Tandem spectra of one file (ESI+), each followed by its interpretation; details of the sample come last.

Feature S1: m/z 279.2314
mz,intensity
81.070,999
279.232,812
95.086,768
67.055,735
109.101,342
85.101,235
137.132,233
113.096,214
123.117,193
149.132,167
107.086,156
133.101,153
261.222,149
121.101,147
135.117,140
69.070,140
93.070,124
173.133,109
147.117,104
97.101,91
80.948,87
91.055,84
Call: The ion is C18H31O2+. (p = 1.00). RT = 276 s.
Peak formulas, by exact mass: m/z 67.055 C5H7+; m/z 69.070 C5H9+; m/z 81.070 C6H9+ (C12H22O2 lost); m/z 85.101 C6H13+ (C12H18O2 lost); m/z 91.055 C7H7+ (C11H24O2 lost); m/z 93.070 C7H9+ (C11H22O2 lost); m/z 95.086 C7H11+ (C11H20O2 lost); m/z 97.101 C7H13+ (C11H18O2 lost); m/z 107.086 C8H11+ (C10H20O2 lost); m/z 109.101 C8H13+ (C10H18O2 lost); m/z 113.096 C7H13O+ (C11H18O lost); m/z 121.101 C9H13+ (C9H18O2 lost); m/z 123.117 C9H15+ (C9H16O2 lost); m/z 133.101 C10H13+ (C8H18O2 lost); m/z 135.117 C10H15+ (C8H16O2 lost); m/z 137.132 C10H17+ (C8H14O2 lost); m/z 147.117 C11H15+ (C7H16O2 lost); m/z 149.132 C11H17+ (C7H14O2 lost); m/z 261.222 C18H29O+ (H2O lost); m/z 279.232 precursor

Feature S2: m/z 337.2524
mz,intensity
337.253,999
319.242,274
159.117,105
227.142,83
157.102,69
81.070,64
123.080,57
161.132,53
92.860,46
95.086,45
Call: Tentative composition C24H33O+. (p = 0.79). RT = 268 s.
Peak formulas, by exact mass: m/z 81.070 C6H9+; m/z 95.086 C7H11+; m/z 123.080 C8H11O+; m/z 157.102 C12H13+ (C12H20O lost); m/z 159.117 C12H15+ (C12H18O lost); m/z 161.132 C12H17+ (C12H16O lost); m/z 227.142 C16H19O+ (C8H14 lost); m/z 319.242 C24H31+ (H2O lost); m/z 337.253 precursor

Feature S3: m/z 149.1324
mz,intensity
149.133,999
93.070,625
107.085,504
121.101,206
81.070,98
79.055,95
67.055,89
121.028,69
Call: The ion is C11H17+. (p = 1.00). RT = 295 s.
Peak formulas, by exact mass: m/z 67.055 C5H7+ (C6H10 lost); m/z 79.055 C6H7+ (C5H10 lost); m/z 81.070 C6H9+ (C5H8 lost); m/z 93.070 C7H9+ (C4H8 lost); m/z 107.085 C8H11+ (C3H6 lost); m/z 121.101 C9H13+ (C2H4 lost); m/z 149.133 precursor

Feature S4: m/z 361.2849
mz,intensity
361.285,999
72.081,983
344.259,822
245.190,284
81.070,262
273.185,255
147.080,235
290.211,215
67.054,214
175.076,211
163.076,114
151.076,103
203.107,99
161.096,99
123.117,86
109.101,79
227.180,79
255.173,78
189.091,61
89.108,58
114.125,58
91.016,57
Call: The ion is C22H37N2O2+. (p = 0.99). RT = 277 s.
Peak formulas, by exact mass: m/z 67.054 C5H7+; m/z 72.081 C4H10N+; m/z 81.070 C6H9+; m/z 89.108 C4H13N2+; m/z 109.101 C8H13+; m/z 123.117 C9H15+; m/z 147.080 C10H11O+; m/z 151.076 C9H11O2+; m/z 161.096 C11H13O+; m/z 163.076 C10H11O2+ (C12H26N2 lost); m/z 175.076 C11H11O2+ (C11H26N2 lost); m/z 189.091 C12H13O2+ (C10H24N2 lost); m/z 203.107 C13H15O2+ (C9H22N2 lost); m/z 227.180 C17H23+ (C5H14N2O2 lost); m/z 245.190 C17H25O+ (C5H12N2O lost); m/z 273.185 C18H25O2+ (C4H12N2 lost); m/z 290.211 C18H28NO2+ (C4H9N lost); m/z 344.259 C22H34NO2+ (NH3 lost); m/z 361.285 precursor

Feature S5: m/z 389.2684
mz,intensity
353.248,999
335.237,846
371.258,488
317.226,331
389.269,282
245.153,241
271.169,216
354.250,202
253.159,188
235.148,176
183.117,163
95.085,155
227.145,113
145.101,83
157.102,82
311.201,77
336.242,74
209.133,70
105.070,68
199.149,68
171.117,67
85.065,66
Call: The ion is C24H37O4+. Class: Steroids and steroid derivatives. (p = 1.00). RT = 277 s.
Peak formulas, by exact mass: m/z 85.065 C5H9O+; m/z 95.085 C7H11+; m/z 105.070 C8H9+; m/z 145.101 C11H13+; m/z 157.102 C12H13+; m/z 171.117 C13H15+; m/z 183.117 C14H15+; m/z 199.149 C15H19+ (C9H18O4 lost); m/z 209.133 C16H17+ (C8H20O4 lost); m/z 245.153 C16H21O2+ (C8H16O2 lost); m/z 271.169 C18H23O2+ (C6H14O2 lost); m/z 311.201 C21H27O2+ (C3H10O2 lost); m/z 317.226 C24H29+ (H8O4 lost); m/z 335.237 C24H31O+ (3 H2O lost); m/z 353.248 C24H33O2+ (2 H2O lost); m/z 371.258 C24H35O3+ (H2O lost); m/z 389.269 precursor

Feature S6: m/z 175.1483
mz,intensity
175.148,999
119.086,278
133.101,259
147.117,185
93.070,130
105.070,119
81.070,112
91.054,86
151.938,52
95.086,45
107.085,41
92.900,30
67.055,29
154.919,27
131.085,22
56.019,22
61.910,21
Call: The ion is C13H19+. (p = 1.00). RT = 284 s.
Peak formulas, by exact mass: m/z 67.055 C5H7+ (C8H12 lost); m/z 81.070 C6H9+ (C7H10 lost); m/z 91.054 C7H7+ (C6H12 lost); m/z 93.070 C7H9+ (C6H10 lost); m/z 95.086 C7H11+ (C6H8 lost); m/z 105.070 C8H9+ (C5H10 lost); m/z 107.085 C8H11+ (C5H8 lost); m/z 119.086 C9H11+ (C4H8 lost); m/z 131.085 C10H11+ (C3H8 lost); m/z 133.101 C10H13+ (C3H6 lost); m/z 147.117 C11H15+ (C2H4 lost); m/z 175.148 precursor
Candidates for C13H20O [M+H-H2O]+, with the chance of each: 2,5,5-trimethyl-1,3,6,7-tetrahydronaphthalen-2-ol, CC1(O)CC=C2C(=CCCC2(C)C)C1 0.12; CC1=CC2=CC(O)CC(C)(C)C2CC1 (in silico) 0.03; other 0.85

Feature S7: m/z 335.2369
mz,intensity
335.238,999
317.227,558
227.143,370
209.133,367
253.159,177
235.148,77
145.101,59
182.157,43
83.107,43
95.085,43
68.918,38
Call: Tentative composition C24H31O+. Possibly formed in the source. (p = 0.70). RT = 278 s.
Peak formulas, by exact mass: m/z 95.085 C7H11+; m/z 145.101 C11H13+ (C13H18O lost); m/z 209.133 C16H17+ (C8H14O lost); m/z 227.143 C16H19O+ (C8H12 lost); m/z 235.148 C18H19+ (C6H12O lost); m/z 253.159 C18H21O+ (C6H10 lost); m/z 317.227 C24H29+ (H2O lost); m/z 335.238 precursor

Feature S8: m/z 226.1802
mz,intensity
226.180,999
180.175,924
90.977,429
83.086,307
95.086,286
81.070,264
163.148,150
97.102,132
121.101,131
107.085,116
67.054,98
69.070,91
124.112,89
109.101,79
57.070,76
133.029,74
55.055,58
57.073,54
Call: The ion is C13H24NO2+. (p = 1.00). RT = 260 s.
Peak formulas, by exact mass: m/z 55.055 C4H7+ (C9H17NO2 lost); m/z 57.070 C4H9+ (C9H15NO2 lost); m/z 67.054 C5H7+ (C8H17NO2 lost); m/z 69.070 C5H9+ (C8H15NO2 lost); m/z 81.070 C6H9+ (C7H15NO2 lost); m/z 83.086 C6H11+ (C7H13NO2 lost); m/z 95.086 C7H11+ (C6H13NO2 lost); m/z 97.102 C7H13+ (C6H11NO2 lost); m/z 107.085 C8H11+ (C5H13NO2 lost); m/z 109.101 C8H13+ (C5H11NO2 lost); m/z 121.101 C9H13+ (C4H11NO2 lost); m/z 124.112 C8H14N+ (C5H10O2 lost); m/z 163.148 C12H19+ (CH5NO2 lost); m/z 180.175 C12H22N+ (CH2O2 lost); m/z 226.180 precursor

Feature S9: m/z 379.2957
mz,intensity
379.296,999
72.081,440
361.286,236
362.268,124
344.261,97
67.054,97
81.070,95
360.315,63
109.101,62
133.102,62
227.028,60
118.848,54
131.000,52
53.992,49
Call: The ion is C22H39N2O3+. (p = 0.99). RT = 271 s.
Peak formulas, by exact mass: m/z 67.054 C5H7+; m/z 72.081 C4H10N+; m/z 81.070 C6H9+; m/z 109.101 C8H13+; m/z 133.102 C10H13+; m/z 361.286 C22H37N2O2+ (H2O lost); m/z 362.268 C22H36NO3+ (NH3 lost); m/z 379.296 precursor

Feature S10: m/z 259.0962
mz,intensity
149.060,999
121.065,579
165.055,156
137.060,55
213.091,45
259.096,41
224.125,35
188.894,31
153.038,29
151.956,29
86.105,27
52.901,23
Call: The ion is C15H15O4+. Class: Stilbenes. (p = 1.00). RT = 267 s.
Peak formulas, by exact mass: m/z 121.065 C8H9O+ (C7H6O3 lost); m/z 137.060 C8H9O2+ (C7H6O2 lost); m/z 149.060 C9H9O2+ (C6H6O2 lost); m/z 165.055 C9H9O3+ (C6H6O lost); m/z 213.091 C14H13O2+ (CH2O2 lost); m/z 259.096 precursor

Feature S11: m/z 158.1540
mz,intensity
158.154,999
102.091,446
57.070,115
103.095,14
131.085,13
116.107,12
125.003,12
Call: Likely formula C9H19NO ([M+H]+, ion C9H20NO+). (p = 0.98). RT = 276 s.
Peak formulas, by exact mass: m/z 57.070 C4H9+ (C5H11NO lost); m/z 102.091 C5H12NO+ (C4H8 lost); m/z 158.154 precursor

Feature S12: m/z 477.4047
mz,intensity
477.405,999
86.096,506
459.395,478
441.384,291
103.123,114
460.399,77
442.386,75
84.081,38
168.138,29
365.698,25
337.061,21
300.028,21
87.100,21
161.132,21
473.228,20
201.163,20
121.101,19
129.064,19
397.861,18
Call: Likely formula C29H52N2O3 ([M+H]+, ion C29H53N2O3+). Class: Steroids and steroid derivatives. (p = 0.92). RT = 275 s.
Peak formulas, by exact mass: m/z 84.081 C5H10N+; m/z 86.096 C5H12N+; m/z 103.123 C5H15N2+; m/z 161.132 C12H17+; m/z 168.138 C10H18NO+; m/z 441.384 C29H49N2O+ (2 H2O lost); m/z 459.395 C29H51N2O2+ (H2O lost); m/z 477.405 precursor
Candidates for C29H52N2O3 [M+H]+, with the chance of each: CC(CCC(=O)NCCCCCN)C1CCC2C3CC(O)C4CC(O)CCC4(C)C3CCC12C (in silico) 0.10; CC(CCC(=O)NCCCN(C)C)C1CCC2C3CCC4CC(O)CCC4(C)C3CC(O)C12C 0.05; other 0.85

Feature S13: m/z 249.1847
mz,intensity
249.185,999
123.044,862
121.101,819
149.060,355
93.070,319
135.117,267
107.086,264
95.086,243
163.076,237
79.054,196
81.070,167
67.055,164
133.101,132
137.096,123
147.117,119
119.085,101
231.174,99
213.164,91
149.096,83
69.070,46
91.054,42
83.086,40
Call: The ion is C16H25O2+. (p = 1.00). RT = 267 s.
Peak formulas, by exact mass: m/z 67.055 C5H7+ (C11H18O2 lost); m/z 69.070 C5H9+ (C11H16O2 lost); m/z 79.054 C6H7+ (C10H18O2 lost); m/z 81.070 C6H9+ (C10H16O2 lost); m/z 83.086 C6H11+ (C10H14O2 lost); m/z 91.054 C7H7+ (C9H18O2 lost); m/z 93.070 C7H9+ (C9H16O2 lost); m/z 95.086 C7H11+ (C9H14O2 lost); m/z 107.086 C8H11+ (C8H14O2 lost); m/z 119.085 C9H11+ (C7H14O2 lost); m/z 121.101 C9H13+ (C7H12O2 lost); m/z 123.044 C7H7O2+ (C9H18 lost); m/z 133.101 C10H13+ (C6H12O2 lost); m/z 135.117 C10H15+ (C6H10O2 lost); m/z 137.096 C9H13O+ (C7H12O lost); m/z 147.117 C11H15+ (C5H10O2 lost); m/z 149.060 C9H9O2+ (C7H16 lost); m/z 149.096 C10H13O+ (C6H12O lost); m/z 163.076 C10H11O2+ (C6H14 lost); m/z 213.164 C16H21+ (2 H2O lost); m/z 231.174 C16H23O+ (H2O lost); m/z 249.185 precursor

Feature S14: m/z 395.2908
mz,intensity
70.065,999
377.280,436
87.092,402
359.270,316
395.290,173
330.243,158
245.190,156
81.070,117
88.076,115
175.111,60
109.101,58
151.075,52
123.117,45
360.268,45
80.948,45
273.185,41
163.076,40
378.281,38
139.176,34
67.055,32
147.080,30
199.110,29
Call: Likely formula C22H38N2O4 ([M+H]+, ion C22H39N2O4+). (p = 0.83). RT = 269 s.
Peak formulas, by exact mass: m/z 70.065 C4H8N+; m/z 81.070 C6H9+; m/z 87.092 C4H11N2+; m/z 88.076 C4H10NO+; m/z 109.101 C8H13+; m/z 123.117 C9H15+; m/z 151.075 C9H11O2+; m/z 175.111 C12H15O+; m/z 245.190 C17H25O+ (C5H14N2O3 lost); m/z 330.243 C21H32NO2+ (CH7NO2 lost); m/z 359.270 C22H35N2O2+ (2 H2O lost); m/z 377.280 C22H37N2O3+ (H2O lost); m/z 395.290 precursor

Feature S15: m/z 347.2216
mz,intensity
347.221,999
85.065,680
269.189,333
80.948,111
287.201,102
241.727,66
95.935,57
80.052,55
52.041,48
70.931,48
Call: Likely formula C21H30O4 ([M+H]+, ion C21H31O4+). (p = 0.93). RT = 263 s.
Peak formulas, by exact mass: m/z 85.065 C5H9O+; m/z 269.189 C19H25O+ (C2H6O3 lost); m/z 287.201 C19H27O2+ (C2H4O2 lost); m/z 347.221 precursor
Candidates for C21H30O4 [M+H]+, with the chance of each: CC(=O)C1CCC2C3=CC(=O)C4CC(O)C(O)CC4(C)C3CCC12C 0.05; CC(=O)C1CCC2C3C(=O)C=C4CC(O)CCC4(C)C3C(O)CC12C 0.05; 6beta,11alpha-Dihydroxyprogesterone, CC(=O)C1CCC2C3CC(O)C4=CC(=O)CCC4(C)C3C(O)CC12C 0.05; CC(=O)C1CCC2C3CC(O)C4=CC(=O)CCC4(C)C3(O)CCC12C 0.05; CC(=O)C1CCC2C3CC(O)C4=CC(=O)CC(O)C4(C)C3CCC12C 0.03; other 0.77

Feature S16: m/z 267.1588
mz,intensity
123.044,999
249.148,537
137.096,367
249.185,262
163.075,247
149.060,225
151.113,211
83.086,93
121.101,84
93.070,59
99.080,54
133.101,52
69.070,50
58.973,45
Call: The ion is C15H23O4+. (p = 1.00). RT = 267 s.
Peak formulas, by exact mass: m/z 69.070 C5H9+ (C10H14O4 lost); m/z 83.086 C6H11+ (C9H12O4 lost); m/z 93.070 C7H9+ (C8H14O4 lost); m/z 99.080 C6H11O+ (C9H12O3 lost); m/z 121.101 C9H13+ (C6H10O4 lost); m/z 123.044 C7H7O2+ (C8H16O2 lost); m/z 133.101 C10H13+ (C5H10O4 lost); m/z 137.096 C9H13O+ (C6H10O3 lost); m/z 149.060 C9H9O2+ (C6H14O2 lost); m/z 151.113 C10H15O+ (C5H8O3 lost); m/z 163.075 C10H11O2+ (C5H12O2 lost); m/z 249.148 C15H21O3+ (H2O lost)

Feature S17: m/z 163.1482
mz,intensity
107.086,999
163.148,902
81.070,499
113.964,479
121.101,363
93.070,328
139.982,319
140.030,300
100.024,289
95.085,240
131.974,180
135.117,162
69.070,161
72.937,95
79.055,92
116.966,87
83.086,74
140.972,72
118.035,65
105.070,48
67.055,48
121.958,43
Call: The ion is C12H19+. (p = 0.99). RT = 294 s.
Peak formulas, by exact mass: m/z 67.055 C5H7+ (C7H12 lost); m/z 69.070 C5H9+ (C7H10 lost); m/z 79.055 C6H7+ (C6H12 lost); m/z 81.070 C6H9+ (C6H10 lost); m/z 83.086 C6H11+ (C6H8 lost); m/z 93.070 C7H9+ (C5H10 lost); m/z 95.085 C7H11+ (C5H8 lost); m/z 105.070 C8H9+ (C4H10 lost); m/z 107.086 C8H11+ (C4H8 lost); m/z 121.101 C9H13+ (C3H6 lost); m/z 135.117 C10H15+ (C2H4 lost); m/z 163.148 precursor

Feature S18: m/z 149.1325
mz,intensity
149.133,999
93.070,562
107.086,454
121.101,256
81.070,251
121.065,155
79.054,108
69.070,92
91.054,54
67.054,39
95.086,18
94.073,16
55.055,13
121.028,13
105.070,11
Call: The ion is C11H17+. (p = 1.00). RT = 266 s.
Peak formulas, by exact mass: m/z 67.054 C5H7+ (C6H10 lost); m/z 69.070 C5H9+ (C6H8 lost); m/z 79.054 C6H7+ (C5H10 lost); m/z 81.070 C6H9+ (C5H8 lost); m/z 91.054 C7H7+ (C4H10 lost); m/z 93.070 C7H9+ (C4H8 lost); m/z 107.086 C8H11+ (C3H6 lost); m/z 121.101 C9H13+ (C2H4 lost); m/z 149.133 precursor

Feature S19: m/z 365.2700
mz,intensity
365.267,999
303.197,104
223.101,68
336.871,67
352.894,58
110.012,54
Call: Unknown. RT = 270 s

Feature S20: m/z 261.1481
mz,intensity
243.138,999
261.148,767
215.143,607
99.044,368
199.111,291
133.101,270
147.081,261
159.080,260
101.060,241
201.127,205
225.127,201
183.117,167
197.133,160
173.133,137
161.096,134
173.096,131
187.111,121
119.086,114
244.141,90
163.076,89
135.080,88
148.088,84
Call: Likely formula C16H20O3 ([M+H]+, ion C16H21O3+). (p = 0.81). RT = 257 s.
Peak formulas, by exact mass: m/z 99.044 C5H7O2+ (C11H14O lost); m/z 101.060 C5H9O2+ (C11H12O lost); m/z 119.086 C9H11+ (C7H10O3 lost); m/z 133.101 C10H13+ (C6H8O3 lost); m/z 135.080 C9H11O+ (C7H10O2 lost); m/z 147.081 C10H11O+ (C6H10O2 lost); m/z 159.080 C11H11O+ (C5H10O2 lost); m/z 161.096 C11H13O+ (C5H8O2 lost); m/z 163.076 C10H11O2+ (C6H10O lost); m/z 173.096 C12H13O+ (C4H8O2 lost); m/z 173.133 C13H17+ (C3H4O3 lost); m/z 183.117 C14H15+ (C2H6O3 lost); m/z 187.111 C13H15O+ (C3H6O2 lost); m/z 197.133 C15H17+ (CH2O2 + H2O lost); m/z 199.111 C14H15O+ (C2H6O2 lost); m/z 201.127 C14H17O+ (C2H4O2 lost); m/z 215.143 C15H19O+ (CH2O2 lost); m/z 225.127 C16H17O+ (2 H2O lost); m/z 243.138 C16H19O2+ (H2O lost); m/z 261.148 precursor
Candidates, with the chance of each: CC(O)C=CC1C=CC(=O)C1=CCCCCCC(=O)O as [M+H-H2O]+ 0.07; CC=CCC1C=CC(=O)C1=CCC1CCCC(=O)O1 as [M+H]+ 0.05; other 0.88

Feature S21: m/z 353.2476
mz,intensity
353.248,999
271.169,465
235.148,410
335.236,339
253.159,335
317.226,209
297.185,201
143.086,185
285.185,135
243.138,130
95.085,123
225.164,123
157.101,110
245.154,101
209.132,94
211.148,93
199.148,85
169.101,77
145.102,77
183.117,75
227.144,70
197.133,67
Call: The ion is C24H33O2+. (p = 0.99). RT = 278 s.
Peak formulas, by exact mass: m/z 95.085 C7H11+; m/z 143.086 C11H11+; m/z 145.102 C11H13+; m/z 157.101 C12H13+ (C12H20O2 lost); m/z 169.101 C13H13+ (C11H20O2 lost); m/z 183.117 C14H15+ (C10H18O2 lost); m/z 197.133 C15H17+ (C9H16O2 lost); m/z 199.148 C15H19+ (C9H14O2 lost); m/z 209.132 C16H17+ (C8H16O2 lost); m/z 211.148 C16H19+ (C8H14O2 lost); m/z 225.164 C17H21+ (C7H12O2 lost); m/z 227.144 C16H19O+ (C8H14O lost); m/z 235.148 C18H19+ (C6H14O2 lost); m/z 243.138 C16H19O2+ (C8H14 lost); m/z 245.154 C16H21O2+ (C8H12 lost); m/z 253.159 C18H21O+ (C6H12O lost); m/z 271.169 C18H23O2+ (C6H10 lost); m/z 285.185 C19H25O2+ (C5H8 lost); m/z 297.185 C20H25O2+ (C4H8 lost); m/z 317.226 C24H29+ (2 H2O lost); m/z 335.236 C24H31O+ (H2O lost); m/z 353.248 precursor

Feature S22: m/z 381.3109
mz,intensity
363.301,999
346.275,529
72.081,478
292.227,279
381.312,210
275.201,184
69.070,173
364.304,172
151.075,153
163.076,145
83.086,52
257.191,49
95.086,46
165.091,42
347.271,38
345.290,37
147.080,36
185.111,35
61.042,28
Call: Likely formula C22H40N2O3 ([M+H]+, ion C22H41N2O3+). (p = 0.94). RT = 294 s.
Peak formulas, by exact mass: m/z 69.070 C5H9+; m/z 72.081 C4H10N+; m/z 83.086 C6H11+; m/z 95.086 C7H11+; m/z 151.075 C9H11O2+; m/z 163.076 C10H11O2+; m/z 165.091 C10H13O2+; m/z 292.227 C18H30NO2+ (C4H11NO lost); m/z 346.275 C22H36NO2+ (H2O + NH3 lost); m/z 363.301 C22H39N2O2+ (H2O lost); m/z 381.312 precursor

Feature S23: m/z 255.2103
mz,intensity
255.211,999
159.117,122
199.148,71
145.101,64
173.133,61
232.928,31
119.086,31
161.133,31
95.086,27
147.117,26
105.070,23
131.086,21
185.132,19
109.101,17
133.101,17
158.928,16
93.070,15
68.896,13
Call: The ion is C19H27+. (p = 1.00). RT = 276 s.
Peak formulas, by exact mass: m/z 93.070 C7H9+ (C12H18 lost); m/z 95.086 C7H11+ (C12H16 lost); m/z 105.070 C8H9+ (C11H18 lost); m/z 109.101 C8H13+ (C11H14 lost); m/z 119.086 C9H11+ (C10H16 lost); m/z 131.086 C10H11+ (C9H16 lost); m/z 133.101 C10H13+ (C9H14 lost); m/z 145.101 C11H13+ (C8H14 lost); m/z 147.117 C11H15+ (C8H12 lost); m/z 159.117 C12H15+ (C7H12 lost); m/z 161.133 C12H17+ (C7H10 lost); m/z 173.133 C13H17+ (C6H10 lost); m/z 185.132 C14H17+ (C5H10 lost); m/z 199.148 C15H19+ (C4H8 lost); m/z 255.211 precursor

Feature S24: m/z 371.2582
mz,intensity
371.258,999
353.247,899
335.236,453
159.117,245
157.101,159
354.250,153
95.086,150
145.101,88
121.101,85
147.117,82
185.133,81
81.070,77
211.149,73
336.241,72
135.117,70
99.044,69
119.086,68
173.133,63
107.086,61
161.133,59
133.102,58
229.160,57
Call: The ion is C24H35O3+. Class: Steroids and steroid derivatives. (p = 1.00). RT = 289 s.
Peak formulas, by exact mass: m/z 81.070 C6H9+; m/z 95.086 C7H11+; m/z 99.044 C5H7O2+; m/z 107.086 C8H11+; m/z 119.086 C9H11+; m/z 121.101 C9H13+; m/z 133.102 C10H13+; m/z 135.117 C10H15+; m/z 145.101 C11H13+; m/z 147.117 C11H15+; m/z 157.101 C12H13+; m/z 159.117 C12H15+; m/z 161.133 C12H17+; m/z 173.133 C13H17+ (C11H18O3 lost); m/z 185.133 C14H17+ (C10H18O3 lost); m/z 211.149 C16H19+ (C8H16O3 lost); m/z 335.236 C24H31O+ (2 H2O lost); m/z 353.247 C24H33O2+ (H2O lost); m/z 371.258 precursor

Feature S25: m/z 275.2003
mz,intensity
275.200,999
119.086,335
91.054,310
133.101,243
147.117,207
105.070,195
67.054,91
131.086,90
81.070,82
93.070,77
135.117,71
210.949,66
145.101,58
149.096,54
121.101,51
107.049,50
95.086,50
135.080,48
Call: The ion is C18H27O2+. (p = 1.00). RT = 285 s.
Peak formulas, by exact mass: m/z 67.054 C5H7+; m/z 81.070 C6H9+ (C12H18O2 lost); m/z 91.054 C7H7+ (C11H20O2 lost); m/z 93.070 C7H9+ (C11H18O2 lost); m/z 95.086 C7H11+ (C11H16O2 lost); m/z 105.070 C8H9+ (C10H18O2 lost); m/z 107.049 C7H7O+ (C11H20O lost); m/z 119.086 C9H11+ (C9H16O2 lost); m/z 121.101 C9H13+ (C9H14O2 lost); m/z 131.086 C10H11+ (C8H16O2 lost); m/z 133.101 C10H13+ (C8H14O2 lost); m/z 135.080 C9H11O+ (C9H16O lost); m/z 135.117 C10H15+ (C8H12O2 lost); m/z 145.101 C11H13+ (C7H14O2 lost); m/z 147.117 C11H15+ (C7H12O2 lost); m/z 149.096 C10H13O+ (C8H14O lost); m/z 275.200 precursor

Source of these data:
Species: Rattus
MS platform: Q Exactive
Preparation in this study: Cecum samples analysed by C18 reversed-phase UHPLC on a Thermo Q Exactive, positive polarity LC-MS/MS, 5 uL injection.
Material: cecum
Method: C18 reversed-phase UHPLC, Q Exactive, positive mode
Dataset: SEED - Rat Cecum
